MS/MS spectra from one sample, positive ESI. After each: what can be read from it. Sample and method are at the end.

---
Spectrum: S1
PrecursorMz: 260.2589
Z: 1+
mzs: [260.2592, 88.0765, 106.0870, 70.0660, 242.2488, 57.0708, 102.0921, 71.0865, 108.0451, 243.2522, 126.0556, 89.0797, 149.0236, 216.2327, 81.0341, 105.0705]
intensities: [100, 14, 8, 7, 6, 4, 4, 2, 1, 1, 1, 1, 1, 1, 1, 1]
The ion is C15H34NO2+. Likely class: Fatty Acyls. Confidence 1.00. RT 17.7 min.
Assigned peaks: 260.2592 C15H34NO2+ (precursor) | 242.2488 C15H32NO+ (loss of H2O) | 71.0865 C5H11+ | 57.0708 C4H9+

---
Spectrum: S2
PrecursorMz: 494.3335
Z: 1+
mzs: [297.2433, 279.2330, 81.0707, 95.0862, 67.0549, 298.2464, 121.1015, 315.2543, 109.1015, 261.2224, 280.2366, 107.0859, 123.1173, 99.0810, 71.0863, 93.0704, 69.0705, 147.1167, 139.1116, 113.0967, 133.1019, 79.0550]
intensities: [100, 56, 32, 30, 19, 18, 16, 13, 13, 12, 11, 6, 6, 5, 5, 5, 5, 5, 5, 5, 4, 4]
Likely formula C24H44O9 ([M+NH4]+, ion C24H48NO9+). Confidence 0.94. RT 17.8 min.
Assigned peaks: 315.2543 C18H35O4+ | 297.2433 C18H33O3+ | 261.2224 C18H29O+ | 147.1167 C11H15+ | 139.1116 C9H15O+ | 123.1173 C9H15+ | 121.1015 C9H13+ | 113.0967 C7H13O+ | 109.1015 C8H13+ | 107.0859 C8H11+ | 99.0810 C6H11O+ | 95.0862 C7H11+ | 93.0704 C7H9+ | 81.0707 C6H9+ | 71.0863 C5H11+ | 69.0705 C5H9+ | 67.0549 C5H7+

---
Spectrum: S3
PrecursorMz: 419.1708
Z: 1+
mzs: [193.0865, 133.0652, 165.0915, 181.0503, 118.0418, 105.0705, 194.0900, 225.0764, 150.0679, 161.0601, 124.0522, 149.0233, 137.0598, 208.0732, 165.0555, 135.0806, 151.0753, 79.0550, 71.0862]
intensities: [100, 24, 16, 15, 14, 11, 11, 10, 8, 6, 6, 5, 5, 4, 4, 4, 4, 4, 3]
The ion is C22H27O8+. Confidence 0.99. RT 17.8 min.
Assigned peaks: 225.0764 C11H13O5+ | 193.0865 C11H13O3+ | 181.0503 C9H9O4+ | 165.0915 C10H13O2+ | 161.0601 C10H9O2+ | 149.0233 C8H5O3+ | 137.0598 C8H9O2+ | 133.0652 C9H9O+ | 118.0418 C8H6O+• | 105.0705 C8H9+

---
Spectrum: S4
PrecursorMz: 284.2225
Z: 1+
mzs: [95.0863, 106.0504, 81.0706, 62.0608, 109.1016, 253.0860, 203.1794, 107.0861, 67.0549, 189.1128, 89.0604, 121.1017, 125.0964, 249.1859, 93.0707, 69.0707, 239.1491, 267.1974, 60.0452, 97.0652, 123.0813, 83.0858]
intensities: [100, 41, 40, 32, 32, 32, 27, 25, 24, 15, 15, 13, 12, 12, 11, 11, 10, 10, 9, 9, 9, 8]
The ion is C16H30NO3+. Confidence 1.00. RT 17.9 min.
Assigned peaks: 267.1974 C16H27O3+ (loss of NH3) | 249.1859 C16H25O2+ (loss of H2O + NH3) | 125.0964 C8H13O+ | 123.0813 C8H11O+ | 121.1017 C9H13+ | 109.1016 C8H13+ | 107.0861 C8H11+ | 97.0652 C6H9O+ | 95.0863 C7H11+ | 93.0707 C7H9+ | 83.0858 C6H11+ | 81.0706 C6H9+ | 69.0707 C5H9+ | 67.0549 C5H7+

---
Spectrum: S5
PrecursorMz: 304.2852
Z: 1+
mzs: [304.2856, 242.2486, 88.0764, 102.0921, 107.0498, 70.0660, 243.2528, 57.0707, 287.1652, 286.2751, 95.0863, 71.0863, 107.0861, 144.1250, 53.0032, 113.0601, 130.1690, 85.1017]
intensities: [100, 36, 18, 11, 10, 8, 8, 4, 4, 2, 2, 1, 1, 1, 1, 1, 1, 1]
The ion is C17H38NO3+. Confidence 1.00. RT 18.0 min.
Assigned peaks: 304.2856 C17H38NO3+ (precursor) | 286.2751 C17H36NO2+ (loss of H2O) | 242.2486 C15H32NO+ (loss of C2H6O2) | 95.0863 C7H11+ | 57.0707 C4H9+

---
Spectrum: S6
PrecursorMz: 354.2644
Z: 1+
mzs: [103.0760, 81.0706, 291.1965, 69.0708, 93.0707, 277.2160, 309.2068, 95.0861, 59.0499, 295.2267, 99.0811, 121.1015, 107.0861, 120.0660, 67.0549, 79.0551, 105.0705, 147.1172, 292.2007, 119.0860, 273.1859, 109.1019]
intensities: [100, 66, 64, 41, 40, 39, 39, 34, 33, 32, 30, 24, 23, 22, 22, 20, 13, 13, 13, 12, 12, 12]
The ion is C20H36NO4+. Confidence 1.00. RT 17.7 min.
Assigned peaks: 309.2068 C18H29O4+ (loss of C2H7N) | 291.1965 C18H27O3+ (loss of C2H9NO) | 273.1859 C18H25O2+ (loss of C2H11NO2) | 147.1172 C11H15+ | 121.1015 C9H13+ | 120.0660 C4H10NO3+ | 119.0860 C9H11+ | 109.1019 C8H13+ | 107.0861 C8H11+ | 105.0705 C8H9+ | 103.0760 C5H11O2+ | 99.0811 C6H11O+ | 95.0861 C7H11+ | 93.0707 C7H9+ | 81.0706 C6H9+ | 79.0551 C6H7+ | 69.0708 C5H9+ | 67.0549 C5H7+ | 59.0499 C3H7O+

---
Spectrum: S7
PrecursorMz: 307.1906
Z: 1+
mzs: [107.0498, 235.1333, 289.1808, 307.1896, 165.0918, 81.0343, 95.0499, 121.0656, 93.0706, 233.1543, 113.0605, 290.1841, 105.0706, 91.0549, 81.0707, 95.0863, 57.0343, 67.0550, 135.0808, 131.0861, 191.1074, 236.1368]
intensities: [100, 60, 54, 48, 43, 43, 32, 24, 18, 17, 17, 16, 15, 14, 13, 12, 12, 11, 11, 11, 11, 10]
The ion is C18H27O4+. Confidence 0.98. RT 17.8 min.
Assigned peaks: 307.1896 C18H27O4+ (precursor) | 289.1808 C18H25O3+ (loss of H2O) | 235.1333 C14H19O3+ (loss of C4H8O) | 233.1543 C15H21O2+ (loss of C3H6O2) | 191.1074 C12H15O2+ | 165.0918 C10H13O2+ | 135.0808 C9H11O+ | 131.0861 C10H11+ | 121.0656 C8H9O+ | 113.0605 C6H9O2+ | 107.0498 C7H7O+ | 105.0706 C8H9+ | 95.0863 C7H11+ | 95.0499 C6H7O+ | 93.0706 C7H9+ | 91.0549 C7H7+ | 81.0707 C6H9+ | 81.0343 C5H5O+ | 67.0550 C5H7+ | 57.0343 C3H5O+

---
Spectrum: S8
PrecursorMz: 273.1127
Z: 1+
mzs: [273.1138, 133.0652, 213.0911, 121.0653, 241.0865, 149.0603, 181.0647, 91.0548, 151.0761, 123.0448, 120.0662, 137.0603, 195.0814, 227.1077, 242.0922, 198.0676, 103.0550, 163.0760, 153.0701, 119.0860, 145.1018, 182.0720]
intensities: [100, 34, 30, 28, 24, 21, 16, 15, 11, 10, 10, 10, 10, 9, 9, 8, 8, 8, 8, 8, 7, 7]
Likely formula C16H16O4 ([M+H]+, ion C16H17O4+). Likely class: Stilbenes. Confidence 0.94. RT 17.5 min.
Assigned peaks: 273.1138 C16H17O4+ (precursor) | 241.0865 C15H13O3+ (loss of CH4O) | 227.1077 C15H15O2+ (loss of CH2O2) | 213.0911 C14H13O2+ (loss of C2H4O2) | 195.0814 C14H11O+ (loss of C2H6O3) | 163.0760 C10H11O2+ | 153.0701 C12H9+ | 151.0761 C9H11O2+ | 149.0603 C9H9O2+ | 145.1018 C11H13+ | 137.0603 C8H9O2+ | 133.0652 C9H9O+ | 123.0448 C7H7O2+ | 121.0653 C8H9O+ | 119.0860 C9H11+ | 103.0550 C8H7+ | 91.0548 C7H7+

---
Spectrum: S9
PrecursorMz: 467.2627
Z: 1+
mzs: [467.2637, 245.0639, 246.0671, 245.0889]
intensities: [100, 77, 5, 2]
The ion is C23H40NaO8+. Confidence 0.93. RT 17.5 min.
Assigned peaks: 467.2637 C23H40NaO8+ (precursor) | 245.0639 C8H14NaO7+

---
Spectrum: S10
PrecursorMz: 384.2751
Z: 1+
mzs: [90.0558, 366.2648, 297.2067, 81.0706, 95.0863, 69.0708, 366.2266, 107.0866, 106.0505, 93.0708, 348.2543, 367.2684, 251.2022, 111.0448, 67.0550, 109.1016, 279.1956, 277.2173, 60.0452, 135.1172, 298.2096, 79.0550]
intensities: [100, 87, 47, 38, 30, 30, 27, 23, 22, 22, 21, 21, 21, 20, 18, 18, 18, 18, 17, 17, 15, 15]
Likely formula C21H37NO5 ([M+H]+, ion C21H38NO5+). Confidence 0.96. RT 17.7 min.
Assigned peaks: 366.2648 C21H36NO4+ (loss of H2O) | 348.2543 C21H34NO3+ (loss of 2 H2O) | 297.2067 C17H29O4+ (loss of C4H9NO) | 277.2173 C18H29O2+ | 251.2022 C16H27O2+ | 135.1172 C10H15+ | 111.0448 C6H7O2+ | 109.1016 C8H13+ | 107.0866 C8H11+ | 106.0505 C3H8NO3+ | 95.0863 C7H11+ | 93.0708 C7H9+ | 90.0558 C3H8NO2+ | 81.0706 C6H9+ | 79.0550 C6H7+ | 69.0708 C5H9+ | 67.0550 C5H7+ | 60.0452 C2H6NO+

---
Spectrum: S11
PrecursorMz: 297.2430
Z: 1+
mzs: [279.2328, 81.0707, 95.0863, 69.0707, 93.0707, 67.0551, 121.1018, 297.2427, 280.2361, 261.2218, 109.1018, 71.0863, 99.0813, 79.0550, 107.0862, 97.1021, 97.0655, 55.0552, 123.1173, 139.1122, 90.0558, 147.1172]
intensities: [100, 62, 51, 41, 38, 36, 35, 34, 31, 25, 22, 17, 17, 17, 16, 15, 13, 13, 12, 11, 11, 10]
The ion is C18H33O3+. Confidence 1.00. RT 17.7 min.
Assigned peaks: 297.2427 C18H33O3+ (precursor) | 279.2328 C18H31O2+ (loss of H2O) | 261.2218 C18H29O+ (loss of 2 H2O) | 147.1172 C11H15+ | 139.1122 C9H15O+ | 123.1173 C9H15+ | 121.1018 C9H13+ | 109.1018 C8H13+ | 107.0862 C8H11+ | 99.0813 C6H11O+ | 97.1021 C7H13+ | 97.0655 C6H9O+ | 95.0863 C7H11+ | 93.0707 C7H9+ | 81.0707 C6H9+ | 79.0550 C6H7+ | 71.0863 C5H11+ | 69.0707 C5H9+ | 67.0551 C5H7+ | 55.0552 C4H7+

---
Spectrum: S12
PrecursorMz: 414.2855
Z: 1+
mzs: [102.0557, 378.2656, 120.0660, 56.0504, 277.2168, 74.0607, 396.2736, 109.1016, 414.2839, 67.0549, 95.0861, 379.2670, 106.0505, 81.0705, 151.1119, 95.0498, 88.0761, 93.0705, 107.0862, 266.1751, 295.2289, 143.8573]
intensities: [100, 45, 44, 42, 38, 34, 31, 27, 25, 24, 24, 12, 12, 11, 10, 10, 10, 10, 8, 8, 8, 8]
The ion is C22H40NO6+. Confidence 1.00. RT 17.8 min.
Assigned peaks: 414.2839 C22H40NO6+ (precursor) | 378.2656 C22H36NO4+ (loss of 2 H2O) | 295.2289 C18H31O3+ | 277.2168 C18H29O2+ | 151.1119 C10H15O+ | 120.0660 C4H10NO3+ | 109.1016 C8H13+ | 107.0862 C8H11+ | 106.0505 C3H8NO3+ | 102.0557 C4H8NO2+ | 95.0861 C7H11+ | 95.0498 C6H7O+ | 93.0705 C7H9+ | 88.0761 C4H10NO+ | 81.0705 C6H9+ | 74.0607 C3H8NO+ | 67.0549 C5H7+ | 56.0504 C3H6N+

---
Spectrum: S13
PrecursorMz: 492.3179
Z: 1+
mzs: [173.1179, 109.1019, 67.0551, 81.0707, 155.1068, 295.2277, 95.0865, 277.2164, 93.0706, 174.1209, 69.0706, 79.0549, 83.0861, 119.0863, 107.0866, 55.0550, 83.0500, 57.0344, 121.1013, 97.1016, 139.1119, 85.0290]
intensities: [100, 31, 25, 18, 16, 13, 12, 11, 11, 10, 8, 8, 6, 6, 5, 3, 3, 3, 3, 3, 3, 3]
Likely formula C24H42O9 ([M+NH4]+, ion C24H46NO9+). Likely class: Fatty Acyls. Confidence 0.97. RT 17.6 min.
Assigned peaks: 295.2277 C18H31O3+ | 173.1179 C9H17O3+ | 155.1068 C9H15O2+ | 119.0863 C9H11+ | 109.1019 C8H13+ | 107.0866 C8H11+ | 95.0865 C7H11+ | 93.0706 C7H9+ | 83.0861 C6H11+ | 81.0707 C6H9+ | 79.0549 C6H7+ | 69.0706 C5H9+ | 67.0551 C5H7+

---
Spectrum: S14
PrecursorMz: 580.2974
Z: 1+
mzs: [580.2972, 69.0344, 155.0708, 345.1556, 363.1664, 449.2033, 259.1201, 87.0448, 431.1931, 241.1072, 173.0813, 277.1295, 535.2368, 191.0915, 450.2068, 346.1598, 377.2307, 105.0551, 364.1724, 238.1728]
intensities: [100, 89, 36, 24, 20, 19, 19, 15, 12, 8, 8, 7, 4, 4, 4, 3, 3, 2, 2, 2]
Likely formula C26H42O13 ([M+NH4]+, ion C26H46NO13+). Likely class: Carboxylic acids and derivatives. Confidence 0.92. RT 17.6 min.
Assigned peaks: 580.2972 C26H46NO13+ (precursor) | 449.2033 C20H33O11+ | 431.1931 C20H31O10+ | 363.1664 C16H27O9+ | 345.1556 C16H25O8+ | 277.1295 C12H21O7+ | 191.0915 C8H15O5+ | 173.0813 C8H13O4+ | 155.0708 C8H11O3+ | 87.0448 C4H7O2+ | 69.0344 C4H5O+
Ranked candidates for C26H42O13 [M+NH4]+: CCOC(=O)CC(C)OC(=O)CC(C)OC(=O)CC(C)OC(=O)CC(C)OC(=O)CC(C)OC(=O)CC(C)O (in silico): 0.22 | none of these: 0.78

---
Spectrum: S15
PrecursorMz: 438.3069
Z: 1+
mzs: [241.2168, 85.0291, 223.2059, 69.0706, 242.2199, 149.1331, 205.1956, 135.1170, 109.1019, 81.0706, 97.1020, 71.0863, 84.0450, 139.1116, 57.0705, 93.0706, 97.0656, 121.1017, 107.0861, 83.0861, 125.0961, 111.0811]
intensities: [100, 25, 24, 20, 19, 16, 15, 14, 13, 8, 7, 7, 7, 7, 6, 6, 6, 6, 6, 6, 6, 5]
Likely formula C21H40O8 ([M+NH4]+, ion C21H44NO8+). Confidence 0.98. RT 17.8 min.
Assigned peaks: 241.2168 C15H29O2+ | 223.2059 C15H27O+ | 205.1956 C15H25+ | 149.1331 C11H17+ | 139.1116 C9H15O+ | 135.1170 C10H15+ | 125.0961 C8H13O+ | 121.1017 C9H13+ | 111.0811 C7H11O+ | 109.1019 C8H13+ | 107.0861 C8H11+ | 97.1020 C7H13+ | 97.0656 C6H9O+ | 93.0706 C7H9+ | 85.0291 C4H5O2+ | 83.0861 C6H11+ | 81.0706 C6H9+ | 71.0863 C5H11+ | 69.0706 C5H9+ | 57.0705 C4H9+

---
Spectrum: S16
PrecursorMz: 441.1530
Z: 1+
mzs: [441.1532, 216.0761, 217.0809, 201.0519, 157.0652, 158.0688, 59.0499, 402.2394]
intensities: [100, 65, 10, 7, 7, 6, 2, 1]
Likely formula C22H26O8 ([M+Na]+, ion C22H26NaO8+). Confidence 0.96. RT 17.8 min.
Assigned peaks: 441.1532 C22H26NaO8+ (precursor) | 216.0761 C11H13NaO3+• | 157.0652 C11H9O+

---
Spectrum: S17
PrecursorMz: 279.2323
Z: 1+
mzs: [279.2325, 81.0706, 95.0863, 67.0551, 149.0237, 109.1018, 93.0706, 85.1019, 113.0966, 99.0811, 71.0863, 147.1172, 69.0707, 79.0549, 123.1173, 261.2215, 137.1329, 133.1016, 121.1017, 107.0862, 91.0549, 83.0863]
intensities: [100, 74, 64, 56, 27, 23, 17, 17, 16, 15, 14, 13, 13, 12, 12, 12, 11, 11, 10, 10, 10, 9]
The ion is C18H31O2+. Confidence 1.00. RT 17.8 min.
Assigned peaks: 279.2325 C18H31O2+ (precursor) | 147.1172 C11H15+ | 137.1329 C10H17+ | 133.1016 C10H13+ | 123.1173 C9H15+ | 121.1017 C9H13+ | 113.0966 C7H13O+ | 109.1018 C8H13+ | 107.0862 C8H11+ | 99.0811 C6H11O+ | 95.0863 C7H11+ | 93.0706 C7H9+ | 91.0549 C7H7+ | 85.1019 C6H13+ | 83.0863 C6H11+ | 81.0706 C6H9+ | 79.0549 C6H7+ | 71.0863 C5H11+ | 69.0707 C5H9+ | 67.0551 C5H7+

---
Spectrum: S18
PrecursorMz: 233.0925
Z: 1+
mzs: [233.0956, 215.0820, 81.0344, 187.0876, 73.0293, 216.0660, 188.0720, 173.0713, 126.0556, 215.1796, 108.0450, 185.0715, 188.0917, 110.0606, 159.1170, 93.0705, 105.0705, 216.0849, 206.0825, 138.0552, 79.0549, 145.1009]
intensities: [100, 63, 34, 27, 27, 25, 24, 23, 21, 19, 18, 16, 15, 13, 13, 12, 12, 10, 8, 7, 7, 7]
Not annotated. RT 17.5 min.

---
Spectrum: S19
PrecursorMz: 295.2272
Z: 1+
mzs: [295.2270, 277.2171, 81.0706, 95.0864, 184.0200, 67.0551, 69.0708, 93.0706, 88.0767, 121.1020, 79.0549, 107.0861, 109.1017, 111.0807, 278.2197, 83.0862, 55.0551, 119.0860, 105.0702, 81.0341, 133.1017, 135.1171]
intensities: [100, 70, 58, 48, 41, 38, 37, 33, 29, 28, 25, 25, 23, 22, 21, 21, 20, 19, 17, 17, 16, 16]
The ion is C18H31O3+. Confidence 1.00. RT 17.6 min.
Assigned peaks: 295.2270 C18H31O3+ (precursor) | 277.2171 C18H29O2+ (loss of H2O) | 135.1171 C10H15+ | 133.1017 C10H13+ | 121.1020 C9H13+ | 119.0860 C9H11+ | 111.0807 C7H11O+ | 109.1017 C8H13+ | 107.0861 C8H11+ | 105.0702 C8H9+ | 95.0864 C7H11+ | 93.0706 C7H9+ | 83.0862 C6H11+ | 81.0706 C6H9+ | 81.0341 C5H5O+ | 79.0549 C6H7+ | 69.0708 C5H9+ | 67.0551 C5H7+ | 55.0551 C4H7+

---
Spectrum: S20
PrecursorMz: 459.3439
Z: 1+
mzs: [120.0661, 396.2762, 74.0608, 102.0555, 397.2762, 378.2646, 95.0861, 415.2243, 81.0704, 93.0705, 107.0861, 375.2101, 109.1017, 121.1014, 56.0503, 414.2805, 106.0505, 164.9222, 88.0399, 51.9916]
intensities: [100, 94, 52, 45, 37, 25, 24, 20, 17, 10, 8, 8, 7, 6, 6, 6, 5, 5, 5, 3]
Likely formula C24H43NO6 ([M+NH4]+, ion C24H47N2O6+). Confidence 0.94. RT 17.7 min.
Assigned peaks: 396.2762 C22H38NO5+ (loss of C2H9NO) | 121.1014 C9H13+ | 120.0661 C4H10NO3+ | 109.1017 C8H13+ | 107.0861 C8H11+ | 106.0505 C3H8NO3+ | 102.0555 C4H8NO2+ | 95.0861 C7H11+ | 93.0705 C7H9+ | 88.0399 C3H6NO2+ | 81.0704 C6H9+ | 74.0608 C3H8NO+ | 56.0503 C3H6N+

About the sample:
Sample origin: Cyrtopodium glutiniferum
Acquired on: Q Exactive Plus
Preparation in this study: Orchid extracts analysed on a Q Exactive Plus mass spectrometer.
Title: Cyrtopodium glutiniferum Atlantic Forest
